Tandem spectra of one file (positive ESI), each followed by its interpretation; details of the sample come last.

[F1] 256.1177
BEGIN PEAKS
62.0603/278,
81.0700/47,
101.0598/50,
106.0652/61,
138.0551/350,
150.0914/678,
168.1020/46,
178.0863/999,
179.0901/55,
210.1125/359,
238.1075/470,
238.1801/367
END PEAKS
C12H18NO5+; most likely C12H17NO5 as [M+H]+. No structure assigned. It comes off at 247 s.
Fragment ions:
238.1075: C12H16NO4+ (H2O lost)
210.1125: C11H16NO3+ (CH2O2 lost)
178.0863: C10H12NO2+ (C2H6O3 lost)
168.1020: C9H14NO2+ (C3H4O3 lost)
150.0914: C9H12NO+
138.0551: C7H8NO2+
106.0652: C7H8N+
101.0598: C5H9O2+
81.0700: C6H9+
62.0603: C2H8NO+

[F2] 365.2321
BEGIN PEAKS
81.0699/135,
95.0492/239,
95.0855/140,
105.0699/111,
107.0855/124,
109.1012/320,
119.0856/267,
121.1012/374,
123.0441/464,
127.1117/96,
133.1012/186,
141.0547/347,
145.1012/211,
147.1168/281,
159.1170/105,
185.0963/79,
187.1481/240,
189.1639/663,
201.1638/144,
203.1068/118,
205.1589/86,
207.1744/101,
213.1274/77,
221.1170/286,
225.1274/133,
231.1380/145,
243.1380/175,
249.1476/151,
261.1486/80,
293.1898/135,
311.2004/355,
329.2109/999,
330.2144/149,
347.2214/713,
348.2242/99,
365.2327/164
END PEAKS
Composition C21H33O5+; not identified further. It comes off at 239 s.
Fragment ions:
365.2327: precursor
347.2214: C21H31O4+ (H2O lost)
329.2109: C21H29O3+ (2 H2O lost)
311.2004: C21H27O2+ (3 H2O lost)
293.1898: C21H25O+ (H8O4 lost)
261.1486: C16H21O3+
231.1380: C15H19O2+
221.1170: C13H17O3+
207.1744: C14H23O+
205.1589: C14H21O+
203.1068: C13H15O2+
201.1638: C15H21+
189.1639: C14H21+
187.1481: C14H19+
185.0963: C13H13O+
159.1170: C12H15+
147.1168: C11H15+
145.1012: C11H13+
141.0547: C7H9O3+
133.1012: C10H13+
127.1117: C8H15O+
123.0441: C7H7O2+
121.1012: C9H13+
119.0856: C9H11+
109.1012: C8H13+
107.0855: C8H11+
105.0699: C8H9+
95.0855: C7H11+
95.0492: C6H7O+
81.0699: C6H9+

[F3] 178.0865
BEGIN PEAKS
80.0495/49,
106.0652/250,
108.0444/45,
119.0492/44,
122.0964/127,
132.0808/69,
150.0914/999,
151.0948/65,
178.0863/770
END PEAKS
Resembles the [M+H]+ spectrum of 6-Amino-2H-chromen-2-one (Nc1ccc2oc(=O)ccc2c1, m/z 162.0550); the precursor differs by +CH4. 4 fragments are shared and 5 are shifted. Ion C10H12NO2+, neutral C10H11NO2. Treat the relationship as a lead only. May be an in-source fragment of F1. It comes off at 245 s.
Fragment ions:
178.0863: precursor
150.0914: C9H12NO+ (CO lost)
132.0808: C9H10N+ (CH2O2 lost)
122.0964: C8H12N+ (C2O2 lost)
106.0652: C7H8N+ (C3H4O2 lost)

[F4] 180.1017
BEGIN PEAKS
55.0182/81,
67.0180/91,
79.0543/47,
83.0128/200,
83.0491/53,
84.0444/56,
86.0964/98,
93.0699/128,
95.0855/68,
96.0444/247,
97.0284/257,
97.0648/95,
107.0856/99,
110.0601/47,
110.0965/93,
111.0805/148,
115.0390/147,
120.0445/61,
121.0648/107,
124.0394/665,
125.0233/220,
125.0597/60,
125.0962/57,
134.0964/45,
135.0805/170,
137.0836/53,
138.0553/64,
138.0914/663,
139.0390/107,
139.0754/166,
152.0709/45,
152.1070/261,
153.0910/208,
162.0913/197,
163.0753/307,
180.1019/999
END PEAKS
Best ion formula, uncertain: C10H14NO2+. It comes off at 234 s.
Fragment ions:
180.1019: precursor
163.0753: C10H11O2+ (NH3 lost)
162.0913: C10H12NO+ (H2O lost)
153.0910: C9H13O2+ (HCN lost)
152.1070: C9H14NO+ (CO lost)
152.0709: C8H10NO2+ (C2H4 lost)
139.0754: C8H11O2+ (C2H3N lost)
138.0914: C8H12NO+ (C2H2O lost)
138.0553: C7H8NO2+ (C3H6 lost)
135.0805: C9H11O+ (CH3NO lost)
134.0964: C9H12N+ (CH2O2 lost)
125.0962: C8H13O+ (C2HNO lost)
125.0597: C7H9O2+ (C3H5N lost)
124.0394: C6H6NO2+ (C4H8 lost)
121.0648: C8H9O+ (C2H5NO lost)
120.0445: C7H6NO+ (C3H8O lost)
111.0805: C7H11O+ (C3H3NO lost)
110.0965: C7H12N+ (C3H2O2 lost)
110.0601: C6H8NO+ (C4H6O lost)
107.0856: C8H11+ (C2H3NO2 lost)
97.0648: C6H9O+ (C4H5NO lost)
97.0284: C5H5O2+ (C5H9N lost)
96.0444: C5H6NO+ (C5H8O lost)
95.0855: C7H11+ (C3H3NO2 lost)
93.0699: C7H9+ (C3H5NO2 lost)
84.0444: C4H6NO+ (C6H8O lost)
83.0491: C5H7O+ (C5H7NO lost)
83.0128: C4H3O2+ (C6H11N lost)
79.0543: C6H7+
67.0180: C4H3O+
55.0182: C3H3O+

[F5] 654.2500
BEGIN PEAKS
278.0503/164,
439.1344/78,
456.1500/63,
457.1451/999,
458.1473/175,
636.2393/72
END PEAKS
C28H35F3N7O8+ fits the precursor and fragments; [M+H]+ of C28H34F3N7O8. Structure not assigned. It comes off at 235 s.
Fragment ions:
636.2393: C28H33F3N7O7+ (H2O lost)
456.1500: C19H21F3N5O5+
278.0503: C8H7F3N5O3+

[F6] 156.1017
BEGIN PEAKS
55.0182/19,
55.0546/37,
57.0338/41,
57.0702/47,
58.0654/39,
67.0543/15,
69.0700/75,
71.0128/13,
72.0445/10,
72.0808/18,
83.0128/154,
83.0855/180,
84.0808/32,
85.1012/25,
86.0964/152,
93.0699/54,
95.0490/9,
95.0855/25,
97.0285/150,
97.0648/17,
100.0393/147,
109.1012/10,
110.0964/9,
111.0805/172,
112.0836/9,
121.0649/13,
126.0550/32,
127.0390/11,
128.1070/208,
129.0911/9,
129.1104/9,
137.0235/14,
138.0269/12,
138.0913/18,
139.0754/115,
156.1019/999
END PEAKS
C8H14NO2+; most likely C8H13NO2 as [M+H]+. No structure assigned. It comes off at 238 s.
Fragment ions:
156.1019: precursor
139.0754: C8H11O2+ (NH3 lost)
138.0913: C8H12NO+ (H2O lost)
129.0911: C7H13O2+ (HCN lost)
128.1070: C7H14NO+ (CO lost)
126.0550: C6H8NO2+ (C2H6 lost)
121.0649: C8H9O+ (H2O + NH3 lost)
111.0805: C7H11O+ (CH3NO lost)
110.0964: C7H12N+ (CH2O2 lost)
100.0393: C4H6NO2+ (C4H8 lost)
97.0648: C6H9O+ (C2H5NO lost)
97.0285: C5H5O2+ (C3H9N lost)
95.0855: C7H11+ (CH3NO2 lost)
95.0490: C6H7O+ (C2H7NO lost)
93.0699: C7H9+ (CH5NO2 lost)
86.0964: C5H12N+ (C3H2O2 lost)
85.1012: C6H13+ (C2HNO2 lost)
84.0808: C5H10N+ (C3H4O2 lost)
83.0855: C6H11+ (C2H3NO2 lost)
83.0128: C4H3O2+ (C4H11N lost)
72.0808: C4H10N+ (C4H4O2 lost)
72.0445: C3H6NO+ (C5H8O lost)
71.0128: C3H3O2+ (C5H11N lost)
69.0700: C5H9+ (C3H5NO2 lost)
67.0543: C5H7+ (C3H7NO2 lost)
58.0654: C3H8N+ (C5H6O2 lost)
57.0702: C4H9+ (C4H5NO2 lost)
57.0338: C3H5O+ (C5H9NO lost)
55.0546: C4H7+
55.0182: C3H3O+
Possible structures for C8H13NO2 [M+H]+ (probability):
Bemegride, CCC1(C)CC(=O)NC(=O)C1: 0.09
3-hydroxy-2-(2-methylpropyl)-1,2-dihydropyrrol-5-one, CC(C)CC1NC(=O)C=C1O: 0.09
3-butan-2-ylpyrrolidine-2,5-dione, CCC(C)C1CC(=O)NC1=O: 0.09
something else: 0.73

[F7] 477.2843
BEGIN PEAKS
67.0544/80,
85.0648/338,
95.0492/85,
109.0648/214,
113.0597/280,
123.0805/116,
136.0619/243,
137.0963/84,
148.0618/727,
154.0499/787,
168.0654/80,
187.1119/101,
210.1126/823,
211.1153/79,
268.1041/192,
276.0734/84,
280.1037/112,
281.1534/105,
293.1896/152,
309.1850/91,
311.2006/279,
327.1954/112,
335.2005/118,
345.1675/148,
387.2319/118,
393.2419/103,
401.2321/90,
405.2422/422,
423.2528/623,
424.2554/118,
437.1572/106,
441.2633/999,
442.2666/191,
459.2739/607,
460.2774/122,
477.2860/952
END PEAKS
Composition C27H41O7+; not identified further. It comes off at 240 s.
Fragment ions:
477.2860: precursor
459.2739: C27H39O6+ (H2O lost)
441.2633: C27H37O5+ (2 H2O lost)
423.2528: C27H35O4+ (3 H2O lost)
405.2422: C27H33O3+ (H8O4 lost)
401.2321: C24H33O5+ (C3H8O2 lost)
393.2419: C26H33O3+ (CH8O4 lost)
387.2319: C27H31O2+ (H10O5 lost)
327.1954: C21H27O3+
311.2006: C21H27O2+
187.1119: C13H15O+
137.0963: C9H13O+
123.0805: C8H11O+
113.0597: C6H9O2+
109.0648: C7H9O+
95.0492: C6H7O+
85.0648: C5H9O+
67.0544: C5H7+

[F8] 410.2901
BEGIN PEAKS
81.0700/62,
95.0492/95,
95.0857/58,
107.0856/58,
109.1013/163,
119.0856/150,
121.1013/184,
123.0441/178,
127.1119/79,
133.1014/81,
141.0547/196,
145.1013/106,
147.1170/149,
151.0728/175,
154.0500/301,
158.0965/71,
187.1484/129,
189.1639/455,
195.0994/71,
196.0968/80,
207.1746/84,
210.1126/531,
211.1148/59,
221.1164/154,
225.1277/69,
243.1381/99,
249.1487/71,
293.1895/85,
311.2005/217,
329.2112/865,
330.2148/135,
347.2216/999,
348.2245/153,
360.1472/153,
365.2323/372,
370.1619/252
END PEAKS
Composition C23H40NO5+; not identified further. It comes off at 233 s.
Fragment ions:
365.2323: C21H33O5+ (C2H7N lost)
347.2216: C21H31O4+ (C2H9NO lost)
329.2112: C21H29O3+ (C2H11NO2 lost)
311.2005: C21H27O2+ (C2H13NO3 lost)
293.1895: C21H25O+
249.1487: C15H21O3+
225.1277: C16H17O+
221.1164: C13H17O3+
210.1126: C11H16NO3+
207.1746: C14H23O+
196.0968: C10H14NO3+
189.1639: C14H21+
187.1484: C14H19+
158.0965: C11H12N+
154.0500: C7H8NO3+
147.1170: C11H15+
145.1013: C11H13+
141.0547: C7H9O3+
133.1014: C10H13+
127.1119: C8H15O+
123.0441: C7H7O2+
121.1013: C9H13+
119.0856: C9H11+
109.1013: C8H13+
107.0856: C8H11+
95.0857: C7H11+
95.0492: C6H7O+
81.0700: C6H9+

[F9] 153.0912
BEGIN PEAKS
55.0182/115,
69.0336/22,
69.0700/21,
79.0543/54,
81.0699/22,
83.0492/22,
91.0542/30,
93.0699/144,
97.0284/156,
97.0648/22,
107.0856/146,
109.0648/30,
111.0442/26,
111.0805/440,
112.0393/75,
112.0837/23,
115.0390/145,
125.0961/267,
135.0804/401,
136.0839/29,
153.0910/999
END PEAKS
Composition C9H13O2+; not identified further. It comes off at 234 s.
Fragment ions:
153.0910: precursor
135.0804: C9H11O+ (H2O lost)
125.0961: C8H13O+ (CO lost)
111.0805: C7H11O+ (C2H2O lost)
111.0442: C6H7O2+ (C3H6 lost)
109.0648: C7H9O+ (C2H4O lost)
107.0856: C8H11+ (CH2O2 lost)
97.0648: C6H9O+ (C3H4O lost)
97.0284: C5H5O2+ (C4H8 lost)
93.0699: C7H9+ (C2H4O2 lost)
91.0542: C7H7+ (C2H6O2 lost)
83.0492: C5H7O+ (C4H6O lost)
81.0699: C6H9+ (C3H4O2 lost)
79.0543: C6H7+ (C3H6O2 lost)
69.0700: C5H9+ (C4H4O2 lost)
69.0336: C4H5O+ (C5H8O lost)
55.0182: C3H3O+ (C6H10O lost)

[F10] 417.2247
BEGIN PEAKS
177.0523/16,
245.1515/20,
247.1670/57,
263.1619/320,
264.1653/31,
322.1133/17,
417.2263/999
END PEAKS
C22H34NaO6+; most likely C22H34O6 as [M+Na]+. No structure assigned. It comes off at 233 s.
Fragment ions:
417.2263: precursor
263.1619: C14H24NaO3+
247.1670: C14H24NaO2+
245.1515: C14H22NaO2+
177.0523: C8H10NaO3+
Possible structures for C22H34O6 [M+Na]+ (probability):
Guignardone W, COC1CC(O)C2=C(CC3C(C(C)=CCC(O)C(C)(C)O)CCC3(C)O2)C1=O: 0.15
something else: 0.85

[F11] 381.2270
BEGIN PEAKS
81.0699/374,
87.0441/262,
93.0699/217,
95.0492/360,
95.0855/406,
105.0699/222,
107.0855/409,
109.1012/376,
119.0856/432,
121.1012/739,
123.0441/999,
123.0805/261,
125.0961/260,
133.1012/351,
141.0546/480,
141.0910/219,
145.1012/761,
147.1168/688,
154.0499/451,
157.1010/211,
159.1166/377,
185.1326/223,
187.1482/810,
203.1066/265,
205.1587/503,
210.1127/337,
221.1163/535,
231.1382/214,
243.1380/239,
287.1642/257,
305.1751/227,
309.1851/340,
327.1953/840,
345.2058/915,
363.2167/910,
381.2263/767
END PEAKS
Composition C21H33O6+; not identified further. It comes off at 242 s.
Fragment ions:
381.2263: precursor
363.2167: C21H31O5+ (H2O lost)
345.2058: C21H29O4+ (2 H2O lost)
327.1953: C21H27O3+ (3 H2O lost)
309.1851: C21H25O2+ (H8O4 lost)
305.1751: C18H25O4+ (C3H8O2 lost)
287.1642: C18H23O3+ (C3H10O3 lost)
231.1382: C15H19O2+
205.1587: C14H21O+
203.1066: C13H15O2+
187.1482: C14H19+
185.1326: C14H17+
159.1166: C12H15+
157.1010: C12H13+
147.1168: C11H15+
145.1012: C11H13+
141.0910: C8H13O2+
141.0546: C7H9O3+
133.1012: C10H13+
125.0961: C8H13O+
123.0805: C8H11O+
123.0441: C7H7O2+
121.1012: C9H13+
119.0856: C9H11+
109.1012: C8H13+
107.0855: C8H11+
105.0699: C8H9+
95.0855: C7H11+
95.0492: C6H7O+
93.0699: C7H9+
87.0441: C4H7O2+
81.0699: C6H9+

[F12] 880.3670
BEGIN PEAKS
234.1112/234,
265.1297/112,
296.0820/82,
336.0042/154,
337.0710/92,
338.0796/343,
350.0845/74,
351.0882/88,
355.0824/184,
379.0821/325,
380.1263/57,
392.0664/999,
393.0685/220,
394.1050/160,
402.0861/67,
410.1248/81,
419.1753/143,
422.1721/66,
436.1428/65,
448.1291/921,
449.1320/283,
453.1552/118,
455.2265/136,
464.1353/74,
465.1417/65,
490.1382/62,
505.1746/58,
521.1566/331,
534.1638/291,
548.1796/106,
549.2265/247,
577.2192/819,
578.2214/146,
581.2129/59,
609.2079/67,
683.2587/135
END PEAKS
Unknown. It comes off at 249 s.

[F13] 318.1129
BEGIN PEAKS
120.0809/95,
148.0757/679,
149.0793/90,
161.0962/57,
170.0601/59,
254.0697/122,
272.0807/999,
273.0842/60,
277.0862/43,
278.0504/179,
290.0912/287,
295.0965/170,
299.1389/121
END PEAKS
No annotation. It comes off at 232 s.

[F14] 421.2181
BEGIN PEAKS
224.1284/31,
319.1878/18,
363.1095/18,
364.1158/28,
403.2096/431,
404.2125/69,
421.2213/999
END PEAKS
C21H34NaO7+; most likely C21H34O7 as [M+Na]+. No structure assigned. It comes off at 241 s.
Fragment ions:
421.2213: precursor
403.2096: C21H32NaO6+ (H2O lost)
319.1878: C17H28NaO4+

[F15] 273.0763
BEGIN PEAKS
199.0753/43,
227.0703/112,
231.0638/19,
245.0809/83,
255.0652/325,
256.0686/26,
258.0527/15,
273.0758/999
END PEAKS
Composition C15H13O5+; not identified further. It comes off at 249 s.
Fragment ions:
273.0758: precursor
255.0652: C15H11O4+ (H2O lost)
245.0809: C14H13O4+ (CO lost)
227.0703: C14H11O3+ (CH2O2 lost)
199.0753: C13H11O2+ (C2H2O3 lost)

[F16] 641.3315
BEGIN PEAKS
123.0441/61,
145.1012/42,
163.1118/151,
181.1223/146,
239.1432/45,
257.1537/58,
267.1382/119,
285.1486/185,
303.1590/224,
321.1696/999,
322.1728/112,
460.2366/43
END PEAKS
Composition C36H49O10+; not identified further. It comes off at 231 s.
Fragment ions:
321.1696: C18H25O5+
303.1590: C18H23O4+
285.1486: C18H21O3+
267.1382: C18H19O2+
257.1537: C17H21O2+
239.1432: C17H19O+
181.1223: C11H17O2+
163.1118: C11H15O+
145.1012: C11H13+
123.0441: C7H7O2+

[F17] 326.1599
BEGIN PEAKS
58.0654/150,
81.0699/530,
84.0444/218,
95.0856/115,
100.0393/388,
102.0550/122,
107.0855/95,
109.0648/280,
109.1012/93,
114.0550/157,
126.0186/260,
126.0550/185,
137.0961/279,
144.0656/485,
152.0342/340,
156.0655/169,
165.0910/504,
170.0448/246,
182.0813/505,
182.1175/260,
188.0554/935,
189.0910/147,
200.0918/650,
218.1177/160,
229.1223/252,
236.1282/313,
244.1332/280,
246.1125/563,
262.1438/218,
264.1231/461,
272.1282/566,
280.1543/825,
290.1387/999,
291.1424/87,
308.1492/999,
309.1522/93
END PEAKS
C16H24NO6+; most likely C16H23NO6 as [M+H]+. No structure assigned. It comes off at 233 s.
Fragment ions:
308.1492: C16H22NO5+ (H2O lost)
290.1387: C16H20NO4+ (2 H2O lost)
280.1543: C15H22NO4+ (CH2O2 lost)
272.1282: C16H18NO3+ (3 H2O lost)
264.1231: C14H18NO4+ (C2H6O2 lost)
262.1438: C15H20NO3+ (CH2O2 + H2O lost)
246.1125: C14H16NO3+ (C2H8O3 lost)
244.1332: C15H18NO2+ (CH6O4 lost)
236.1282: C13H18NO3+ (C3H6O3 lost)
229.1223: C15H17O2+ (CH7NO4 lost)
218.1177: C13H16NO2+
200.0918: C9H14NO4+
189.0910: C12H13O2+
188.0554: C7H10NO5+
182.1175: C10H16NO2+
182.0813: C9H12NO3+
170.0448: C7H8NO4+
165.0910: C10H13O2+
156.0655: C7H10NO3+
152.0342: C7H6NO3+
144.0656: C6H10NO3+
137.0961: C9H13O+
126.0550: C6H8NO2+
126.0186: C5H4NO3+
114.0550: C5H8NO2+
109.1012: C8H13+
109.0648: C7H9O+
107.0855: C8H11+
102.0550: C4H8NO2+
100.0393: C4H6NO2+
95.0856: C7H11+
84.0444: C4H6NO+
81.0699: C6H9+
58.0654: C3H8N+

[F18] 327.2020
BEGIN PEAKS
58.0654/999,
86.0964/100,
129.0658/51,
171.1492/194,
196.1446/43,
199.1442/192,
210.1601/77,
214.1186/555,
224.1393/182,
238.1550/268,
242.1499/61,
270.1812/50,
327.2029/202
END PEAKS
C15H27N4O4+; most likely C15H26N4O4 as [M+H]+. No structure assigned. It comes off at 248 s.
Fragment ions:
327.2029: precursor
270.1812: C13H24N3O3+ (C2H3NO lost)
242.1499: C11H20N3O3+ (C4H7NO lost)
238.1550: C12H20N3O2+ (C3H7NO2 lost)
224.1393: C11H18N3O2+
214.1186: C9H16N3O3+
210.1601: C11H20N3O+
199.1442: C10H19N2O2+
196.1446: C10H18N3O+
171.1492: C9H19N2O+
129.0658: C5H9N2O2+
86.0964: C5H12N+
58.0654: C3H8N+

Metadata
Species: Alternaria
Instrument: Q Exactive
Time: 3 weeks
Material: fungal culture extract
Method: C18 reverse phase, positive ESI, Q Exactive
Extract: ethyl acetate
Study: Chemical and Genetic Fungal Diversity
Tags: LCMS, ALTERNARIA
